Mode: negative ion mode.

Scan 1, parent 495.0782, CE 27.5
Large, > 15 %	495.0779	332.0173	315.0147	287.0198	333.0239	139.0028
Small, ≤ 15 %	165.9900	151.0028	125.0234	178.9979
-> Likely formula C21H20O14 ([M-H]-, ion C21H19O14-). Confidence 1.00.
Fragment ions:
- 332.0173 = C15H8O9-•
- 495.0779 = C21H19O14- (precursor)

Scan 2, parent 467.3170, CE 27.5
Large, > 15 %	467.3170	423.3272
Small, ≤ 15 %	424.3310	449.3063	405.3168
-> Ion formula C30H43O4-; adduct and structure open. Confidence 1.00.
Fragment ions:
- 405.3168 = C29H41O- loss of CH2O3
- 423.3272 = C29H43O2- loss of CO2
- 449.3063 = C30H41O3- loss of H2O
- 467.3170 = C30H43O4- (precursor)

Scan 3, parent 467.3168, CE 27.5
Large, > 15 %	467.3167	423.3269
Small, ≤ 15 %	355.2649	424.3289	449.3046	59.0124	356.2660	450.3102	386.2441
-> Ion formula C30H43O4-; adduct and structure open. Confidence 1.00.
Fragment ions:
- 355.2649 = C24H35O2- loss of C6H8O2
- 423.3269 = C29H43O2- loss of CO2
- 449.3046 = C30H41O3- loss of H2O
- 467.3167 = C30H43O4- (precursor)

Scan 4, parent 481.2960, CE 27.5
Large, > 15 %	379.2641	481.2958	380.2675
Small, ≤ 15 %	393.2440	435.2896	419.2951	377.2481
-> Ion formula C30H41O5-; adduct and structure open. Confidence 0.99.
Fragment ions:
- 377.2481 = C26H33O2- loss of C4H8O3
- 379.2641 = C26H35O2- loss of C4H6O3
- 393.2440 = C26H33O3- loss of C4H8O2
- 419.2951 = C29H39O2- loss of CH2O3
- 435.2896 = C29H39O3- loss of CH2O2
- 481.2958 = C30H41O5- (precursor)

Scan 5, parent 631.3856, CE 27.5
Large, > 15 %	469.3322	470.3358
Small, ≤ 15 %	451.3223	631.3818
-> Likely formula C36H56O9 ([M-H]-, ion C36H55O9-). Confidence 0.97.
Fragment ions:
- 451.3223 = C30H43O3- loss of C6H12O6
- 469.3322 = C30H45O4- loss of C6H10O5
- 631.3818 = C36H55O9- (precursor)

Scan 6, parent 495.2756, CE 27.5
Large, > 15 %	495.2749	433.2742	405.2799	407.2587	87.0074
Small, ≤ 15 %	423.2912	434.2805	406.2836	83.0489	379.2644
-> Likely formula C30H40O6 ([M-H]-, ion C30H39O6-). Confidence 0.98.
Fragment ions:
- 379.2644 = C26H35O2- loss of C4H4O4
- 405.2799 = C28H37O2- loss of C2H2O4
- 407.2587 = C27H35O3- loss of C3H4O3
- 423.2912 = C28H39O3- loss of C2O3
- 433.2742 = C29H37O3- loss of CH2O3
- 495.2749 = C30H39O6- (precursor)

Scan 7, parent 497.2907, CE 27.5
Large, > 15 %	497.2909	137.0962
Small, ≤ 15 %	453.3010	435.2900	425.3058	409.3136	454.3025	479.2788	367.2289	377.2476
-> Ion formula C30H41O6-; adduct and structure open. Confidence 0.95.
Fragment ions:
- 137.0962 = C9H13O-
- 367.2289 = C24H31O3- loss of C6H10O3
- 377.2476 = C26H33O2- loss of C4H8O4
- 425.3058 = C28H41O3- loss of C2O3
- 435.2900 = C29H39O3- loss of CH2O3
- 453.3010 = C29H41O4- loss of CO2
- 479.2788 = C30H39O5- loss of H2O
- 497.2909 = C30H41O6- (precursor)

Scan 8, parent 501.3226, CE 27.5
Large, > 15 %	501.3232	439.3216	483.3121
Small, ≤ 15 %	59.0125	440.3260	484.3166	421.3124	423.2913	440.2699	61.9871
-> Ion formula C30H45O6-; adduct and structure open. Confidence 0.99.
Fragment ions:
- 421.3124 = C29H41O2- loss of CH4O4
- 423.2913 = C28H39O3- loss of C2H6O3
- 439.3216 = C29H43O3- loss of CH2O3
- 483.3121 = C30H43O5- loss of H2O
- 501.3232 = C30H45O6- (precursor)

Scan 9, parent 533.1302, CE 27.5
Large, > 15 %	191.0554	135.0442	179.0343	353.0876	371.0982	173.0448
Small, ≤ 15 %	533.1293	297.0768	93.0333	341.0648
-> Ion formula C25H25O13-; adduct and structure open. Confidence 1.00.
Fragment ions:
- 135.0442 = C8H7O2-
- 173.0448 = C7H9O5-
- 179.0343 = C9H7O4-
- 191.0554 = C7H11O6-
- 297.0768 = C17H13O5-
- 353.0876 = C16H17O9- loss of C9H8O4
- 371.0982 = C16H19O10- loss of C9H6O3
- 533.1293 = C25H25O13- (precursor)

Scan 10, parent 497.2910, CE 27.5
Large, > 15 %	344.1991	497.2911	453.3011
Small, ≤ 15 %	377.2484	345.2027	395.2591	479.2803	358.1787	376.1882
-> Tentative composition C30H41O6-. Confidence 0.67.
Fragment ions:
- 344.1991 = C21H28O4-•
- 377.2484 = C26H33O2- loss of C4H8O4
- 395.2591 = C26H35O3- loss of C4H6O3
- 453.3011 = C29H41O4- loss of CO2
- 479.2803 = C30H39O5- loss of H2O
- 497.2911 = C30H41O6- (precursor)

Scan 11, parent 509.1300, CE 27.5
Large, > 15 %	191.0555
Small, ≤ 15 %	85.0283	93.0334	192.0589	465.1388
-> Likely formula C23H26O13 ([M-H]-, ion C23H25O13-). Class: Organooxygen compounds. Confidence 0.97.
Fragment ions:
- 191.0555 = C7H11O6-
- 465.1388 = C22H25O11- loss of CO2

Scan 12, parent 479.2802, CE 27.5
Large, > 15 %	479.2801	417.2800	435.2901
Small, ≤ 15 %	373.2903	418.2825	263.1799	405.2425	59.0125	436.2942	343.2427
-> Ion formula C30H39O5-; adduct and structure open. Confidence 0.92.
Fragment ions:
- 263.1799 = C20H23-
- 343.2427 = C26H31- loss of C4H8O5
- 373.2903 = C28H37- loss of C2H2O5
- 405.2425 = C27H33O3- loss of C3H6O2
- 417.2800 = C29H37O2- loss of CH2O3
- 435.2901 = C29H39O3- loss of CO2
- 479.2801 = C30H39O5- (precursor)

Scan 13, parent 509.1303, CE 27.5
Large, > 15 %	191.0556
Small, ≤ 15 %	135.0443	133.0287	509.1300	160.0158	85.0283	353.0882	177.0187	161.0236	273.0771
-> Likely formula C23H26O13 ([M-H]-, ion C23H25O13-). Confidence 0.95.
Fragment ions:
- 133.0287 = C8H5O2-
- 135.0443 = C8H7O2-
- 161.0236 = C9H5O3-
- 177.0187 = C9H5O4-
- 191.0556 = C7H11O6-
- 273.0771 = C15H13O5-
- 353.0882 = C16H17O9- loss of C7H8O4
- 509.1300 = C23H25O13- (precursor)

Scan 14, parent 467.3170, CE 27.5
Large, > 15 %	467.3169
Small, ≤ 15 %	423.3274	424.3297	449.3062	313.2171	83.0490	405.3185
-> Ion formula C30H43O4-; adduct and structure open. Confidence 1.00.
Fragment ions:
- 313.2171 = C21H29O2- loss of C9H14O2
- 423.3274 = C29H43O2- loss of CO2
- 449.3062 = C30H41O3- loss of H2O
- 467.3169 = C30H43O4- (precursor)

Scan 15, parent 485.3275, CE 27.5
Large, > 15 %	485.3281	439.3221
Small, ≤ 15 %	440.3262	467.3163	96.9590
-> Ion formula C30H45O5-; adduct and structure open. Confidence 1.00.
Fragment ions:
- 439.3221 = C29H43O3- loss of CH2O2
- 467.3163 = C30H43O4- loss of H2O
- 485.3281 = C30H45O5- (precursor)

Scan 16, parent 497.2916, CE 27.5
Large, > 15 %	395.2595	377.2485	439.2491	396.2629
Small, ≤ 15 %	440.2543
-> Ion formula C30H41O6-; adduct and structure open. Confidence 0.98.
Fragment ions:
- 377.2485 = C26H33O2- loss of C4H8O4
- 395.2595 = C26H35O3- loss of C4H6O3
- 439.2491 = C27H35O5- loss of C3H6O

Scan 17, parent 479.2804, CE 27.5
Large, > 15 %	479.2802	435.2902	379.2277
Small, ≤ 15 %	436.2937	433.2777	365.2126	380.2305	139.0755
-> Ion formula C30H39O5-; adduct and structure open. Confidence 1.00.
Fragment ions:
- 139.0755 = C8H11O2-
- 365.2126 = C24H29O3- loss of C6H10O2
- 379.2277 = C25H31O3- loss of C5H8O2
- 435.2902 = C29H39O3- loss of CO2
- 479.2802 = C30H39O5- (precursor)

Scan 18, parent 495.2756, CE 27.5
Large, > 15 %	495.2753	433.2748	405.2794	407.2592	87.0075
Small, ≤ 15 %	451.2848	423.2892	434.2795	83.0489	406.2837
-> Likely formula C30H40O6 ([M-H]-, ion C30H39O6-). Confidence 0.98.
Fragment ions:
- 405.2794 = C28H37O2- loss of C2H2O4
- 407.2592 = C27H35O3- loss of C3H4O3
- 423.2892 = C28H39O3- loss of C2O3
- 433.2748 = C29H37O3- loss of CH2O3
- 451.2848 = C29H39O4- loss of CO2
- 495.2753 = C30H39O6- (precursor)

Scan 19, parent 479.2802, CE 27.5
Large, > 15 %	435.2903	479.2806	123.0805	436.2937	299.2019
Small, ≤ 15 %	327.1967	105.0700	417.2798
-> Ion formula C30H39O5-; adduct and structure open. Confidence 1.00.
Fragment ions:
- 105.0700 = C8H9-
- 299.2019 = C20H27O2- loss of C10H12O3
- 327.1967 = C21H27O3- loss of C9H12O2
- 417.2798 = C29H37O2- loss of CH2O3
- 435.2903 = C29H39O3- loss of CO2
- 479.2806 = C30H39O5- (precursor)

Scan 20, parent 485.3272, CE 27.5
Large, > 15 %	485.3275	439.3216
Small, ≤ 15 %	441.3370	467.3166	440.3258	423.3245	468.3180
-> Ion formula C30H45O5-; adduct and structure open. Confidence 1.00.
Fragment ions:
- 439.3216 = C29H43O3- loss of CH2O2
- 441.3370 = C29H45O3- loss of CO2
- 467.3166 = C30H43O4- loss of H2O
- 485.3275 = C30H45O5- (precursor)

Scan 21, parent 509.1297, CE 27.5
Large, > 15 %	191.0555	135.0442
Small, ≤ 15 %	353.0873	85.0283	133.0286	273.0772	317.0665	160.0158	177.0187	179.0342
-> Likely formula C23H26O13 ([M-H]-, ion C23H25O13-). Confidence 0.96.
Fragment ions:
- 133.0286 = C8H5O2-
- 135.0442 = C8H7O2-
- 177.0187 = C9H5O4-
- 179.0342 = C9H7O4-
- 191.0555 = C7H11O6-
- 273.0772 = C15H13O5-
- 317.0665 = C16H13O7- loss of C7H12O6
- 353.0873 = C16H17O9- loss of C7H8O4

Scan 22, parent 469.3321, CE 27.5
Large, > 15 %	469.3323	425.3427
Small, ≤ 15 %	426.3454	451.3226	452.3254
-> Ion formula C30H45O4-; adduct and structure open. Confidence 1.00.
Fragment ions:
- 425.3427 = C29H45O2- loss of CO2
- 451.3226 = C30H43O3- loss of H2O
- 469.3323 = C30H45O4- (precursor)

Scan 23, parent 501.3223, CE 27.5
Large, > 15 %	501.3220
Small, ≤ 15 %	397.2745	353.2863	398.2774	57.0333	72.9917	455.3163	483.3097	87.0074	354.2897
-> Ion formula C30H45O6-; adduct and structure open. Confidence 1.00.
Fragment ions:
- 353.2863 = C25H37O- loss of C5H8O5
- 397.2745 = C26H37O3- loss of C4H8O3
- 455.3163 = C29H43O4- loss of CH2O2
- 501.3220 = C30H45O6- (precursor)

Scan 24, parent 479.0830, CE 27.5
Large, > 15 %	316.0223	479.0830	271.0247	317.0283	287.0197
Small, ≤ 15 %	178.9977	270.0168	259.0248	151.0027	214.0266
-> Level 2: Myricetin-3-O-galactoside | C21H20O13 | [M-H]- | O=c1c(OC2OC(CO)C(O)C(O)C2O)c(-c2cc(O)c(O)c(O)c2)oc2cc(O)cc(O)c12 Regioisomers cannot be ruled out by MS2.
Fragment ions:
- 259.0248 = C13H7O6-
- 316.0223 = C15H8O8-•
- 479.0830 = C21H19O13- (precursor)

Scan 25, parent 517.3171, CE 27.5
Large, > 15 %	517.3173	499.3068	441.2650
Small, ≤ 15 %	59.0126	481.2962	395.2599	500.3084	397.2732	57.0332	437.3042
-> Likely formula C30H46O7 ([M-H]-, ion C30H45O7-). Confidence 0.95.
Fragment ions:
- 395.2599 = C26H35O3- loss of C4H10O4
- 441.2650 = C27H37O5- loss of C3H8O2
- 481.2962 = C30H41O5- loss of 2 H2O
- 499.3068 = C30H43O6- loss of H2O
- 517.3173 = C30H45O7- (precursor)

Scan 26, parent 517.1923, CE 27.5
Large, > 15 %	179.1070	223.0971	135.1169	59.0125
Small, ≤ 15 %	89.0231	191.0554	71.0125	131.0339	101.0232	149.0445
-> Unassigned.

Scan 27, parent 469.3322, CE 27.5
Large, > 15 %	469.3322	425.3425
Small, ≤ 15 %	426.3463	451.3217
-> Ion formula C30H45O4-; adduct and structure open. Confidence 1.00.
Fragment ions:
- 425.3425 = C29H45O2- loss of CO2
- 451.3217 = C30H43O3- loss of H2O
- 469.3322 = C30H45O4- (precursor)

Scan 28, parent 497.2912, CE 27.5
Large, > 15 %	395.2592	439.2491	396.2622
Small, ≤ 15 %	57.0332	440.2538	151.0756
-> Ion formula C30H41O6-; adduct and structure open. Confidence 0.98.
Fragment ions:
- 151.0756 = C9H11O2-
- 395.2592 = C26H35O3- loss of C4H6O3
- 439.2491 = C27H35O5- loss of C3H6O

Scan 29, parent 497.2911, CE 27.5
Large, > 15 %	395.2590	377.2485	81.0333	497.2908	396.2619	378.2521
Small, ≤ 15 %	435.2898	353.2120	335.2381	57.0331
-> Ion formula C30H41O6-; adduct and structure open. Confidence 0.98.
Fragment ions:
- 335.2381 = C24H31O- loss of C6H10O5
- 353.2120 = C23H29O3- loss of C7H12O3
- 377.2485 = C26H33O2- loss of C4H8O4
- 395.2590 = C26H35O3- loss of C4H6O3
- 435.2898 = C29H39O3- loss of CH2O3
- 497.2908 = C30H41O6- (precursor)

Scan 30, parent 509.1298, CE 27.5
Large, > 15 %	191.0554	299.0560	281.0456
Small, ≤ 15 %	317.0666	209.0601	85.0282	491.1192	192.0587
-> Likely formula C23H26O13 ([M-H]-, ion C23H25O13-). Class: Organooxygen compounds. Confidence 0.97.
Fragment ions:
- 191.0554 = C7H11O6-
- 209.0601 = C14H9O2-
- 281.0456 = C16H9O5-
- 299.0560 = C16H11O6-
- 317.0666 = C16H13O7- loss of C7H12O6
- 491.1192 = C23H23O12- loss of H2O

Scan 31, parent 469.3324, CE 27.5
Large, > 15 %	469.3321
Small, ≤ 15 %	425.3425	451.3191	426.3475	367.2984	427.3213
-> Ion formula C30H45O4-; adduct and structure open. Confidence 1.00.
Fragment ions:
- 425.3425 = C29H45O2- loss of CO2
- 427.3213 = C28H43O3- loss of C2H2O
- 469.3321 = C30H45O4- (precursor)

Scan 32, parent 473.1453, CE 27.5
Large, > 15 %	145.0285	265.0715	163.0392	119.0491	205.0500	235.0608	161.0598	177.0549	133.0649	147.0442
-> Likely formula C24H26O10 ([M-H]-, ion C24H25O10-). Confidence 0.99.
Fragment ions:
- 133.0649 = C9H9O-
- 145.0285 = C9H5O2-
- 147.0442 = C9H7O2-
- 161.0598 = C10H9O2-
- 163.0392 = C9H7O3-
- 177.0549 = C10H9O3-
- 205.0500 = C11H9O4-
- 235.0608 = C12H11O5-
- 265.0715 = C13H13O6-

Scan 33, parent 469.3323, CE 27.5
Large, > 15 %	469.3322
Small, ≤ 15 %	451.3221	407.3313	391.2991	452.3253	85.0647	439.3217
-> Ion formula C30H45O4-; adduct and structure open. Confidence 1.00.
Fragment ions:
- 407.3313 = C29H43O- loss of CH2O3
- 439.3217 = C29H43O3- loss of CH2O
- 451.3221 = C30H43O3- loss of H2O
- 469.3322 = C30H45O4- (precursor)

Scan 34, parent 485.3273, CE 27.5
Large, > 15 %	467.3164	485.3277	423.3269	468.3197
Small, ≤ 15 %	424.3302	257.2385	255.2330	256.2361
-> Ion formula C30H45O5-; adduct and structure open. Confidence 1.00.
Fragment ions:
- 255.2330 = C16H31O2-
- 423.3269 = C29H43O2- loss of CH2O3
- 467.3164 = C30H43O4- loss of H2O
- 485.3277 = C30H45O5- (precursor)

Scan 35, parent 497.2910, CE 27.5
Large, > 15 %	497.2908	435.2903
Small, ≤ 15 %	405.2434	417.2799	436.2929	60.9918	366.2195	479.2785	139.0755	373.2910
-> Ion formula C30H41O6-; adduct and structure open. Confidence 0.96.
Fragment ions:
- 139.0755 = C8H11O2-
- 366.2195 = C24H30O3-•
- 373.2910 = C28H37- loss of C2H4O6
- 405.2434 = C27H33O3- loss of C3H8O3
- 417.2799 = C29H37O2- loss of CH4O4
- 435.2903 = C29H39O3- loss of CH2O3
- 497.2908 = C30H41O6- (precursor)

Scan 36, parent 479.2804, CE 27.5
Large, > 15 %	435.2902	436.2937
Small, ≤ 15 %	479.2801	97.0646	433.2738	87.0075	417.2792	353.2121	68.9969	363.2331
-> Ion formula C30H39O5-; adduct and structure open. Confidence 1.00.
Fragment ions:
- 353.2121 = C23H29O3- loss of C7H10O2
- 363.2331 = C25H31O2- loss of C5H8O3
- 417.2792 = C29H37O2- loss of CH2O3
- 433.2738 = C29H37O3- loss of CH2O2
- 435.2902 = C29H39O3- loss of CO2
- 479.2801 = C30H39O5- (precursor)

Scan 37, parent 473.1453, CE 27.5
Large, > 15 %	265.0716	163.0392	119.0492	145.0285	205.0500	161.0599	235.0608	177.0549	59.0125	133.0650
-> Likely formula C24H26O10 ([M-H]-, ion C24H25O10-). Confidence 0.99.
Fragment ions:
- 133.0650 = C9H9O-
- 145.0285 = C9H5O2-
- 161.0599 = C10H9O2-
- 163.0392 = C9H7O3-
- 177.0549 = C10H9O3-
- 205.0500 = C11H9O4-
- 235.0608 = C12H11O5-
- 265.0716 = C13H13O6-

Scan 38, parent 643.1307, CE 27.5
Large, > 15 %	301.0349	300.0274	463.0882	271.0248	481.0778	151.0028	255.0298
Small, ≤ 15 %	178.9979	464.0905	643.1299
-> Likely formula C30H28O16 ([M-H]-, ion C30H27O16-). Confidence 0.95.
Fragment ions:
- 300.0274 = C15H8O7-•
- 301.0349 = C15H9O7-
- 463.0882 = C21H19O12- loss of C9H8O4
- 481.0778 = C24H17O11- loss of C6H10O5
- 643.1299 = C30H27O16- (precursor)

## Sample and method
Study organism: Kadsura longipedunculata
Mass spectrometer: Q Exactive
Study: Reference metabolome of Kadsura longipedunculata, several tissues, redundant spectra removed
